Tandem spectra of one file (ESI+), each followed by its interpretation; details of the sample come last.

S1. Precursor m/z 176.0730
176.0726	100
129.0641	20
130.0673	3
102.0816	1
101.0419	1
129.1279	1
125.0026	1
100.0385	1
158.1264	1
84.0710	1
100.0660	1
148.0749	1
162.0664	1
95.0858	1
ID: Not annotated. Retention 195 s.

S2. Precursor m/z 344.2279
89.0597	100	C4H9O2+ from *CCOCCO
133.0859	75	C6H13O3+ from *CCOCCOCCO
327.2014	35	C14H31O8+ (loss of NH3)
177.1121	18	C8H17O4+ from *CCOCCOCCOCCO
239.1490	3
283.1751	3
221.1384	3
87.0441	3
195.1225	1
131.0703	1
ID: [M+NH4]+ of C14H30O8: heptaethylene glycol, OCCOCCOCCOCCOCCOCCOCCO. Retention 198 s.
Candidates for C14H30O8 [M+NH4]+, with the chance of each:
  heptaethylene glycol, OCCOCCOCCOCCOCCOCCOCCO: 0.96
  not listed: 0.04

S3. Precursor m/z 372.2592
89.0598	100	C4H9O2+
133.0859	91	C6H13O3+
327.2015	79	C14H31O8+ (loss of C2H7N)
177.1122	27	C8H17O4+
372.2599	9	precursor
283.1754	6	C12H27O7+ (loss of C4H11NO)
239.1488	6	C10H23O6+
221.1382	5
337.1292	3
87.0441	3
319.1179	3
337.0923	2
107.0705	2
195.1226	2
309.0967	2
291.1230	2
355.1391	2
273.1125	2
354.1140	1
291.0868	1
355.0992	1
131.0703	1
336.1092	1
308.1144	1
354.1558	1
319.0822	1
309.1329	1
ID: Likely formula C16H34O8 ([M+NH4]+, ion C16H38NO8+). Likely class: Organooxygen compounds. Retention 198 s.
Candidates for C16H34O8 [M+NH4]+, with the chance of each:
  CCOCCOCCOCCOCCOCCOCCOCCO: 0.20
  not listed: 0.80

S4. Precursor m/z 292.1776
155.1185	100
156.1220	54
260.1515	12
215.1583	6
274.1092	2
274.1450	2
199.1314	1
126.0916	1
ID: Unknown. Retention 198 s.

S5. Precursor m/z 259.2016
259.2017	100	precursor
100.1121	89	C6H14N+
209.1647	21	C12H21N2O+ (loss of CH6O2)
201.1097	19
187.0941	16
227.1752	10	C12H23N2O2+ (loss of CH4O)
199.1323	10	C11H19O3+ (loss of C2H8N2)
117.1386	9	C6H17N2+
111.0440	8	C6H7O2+
125.0597	8	C7H9O2+
210.1491	6	C12H20NO2+ (loss of CH7NO)
139.0753	5	C8H11O2+
83.0857	4	C6H11+
115.0753	4	C6H11O2+
ID: Likely formula C13H26N2O3 ([M+H]+, ion C13H27N2O3+). Retention 199 s.
Candidates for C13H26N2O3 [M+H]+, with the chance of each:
  7-(6-aminohexylamino)-7-oxoheptanoic acid, NCCCCCCNC(=O)CCCCCC(=O)O: 0.52
  methyl 6-(6-aminohexylamino)-6-oxohexanoate, COC(=O)CCCCC(=O)NCCCCCCN: 0.07
  not listed: 0.41

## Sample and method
Source given for the study: environmental samples
Mass spectrometer: Q Exactive
Extract: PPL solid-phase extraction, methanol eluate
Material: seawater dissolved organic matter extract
Setting: dark incubation experiment
Study: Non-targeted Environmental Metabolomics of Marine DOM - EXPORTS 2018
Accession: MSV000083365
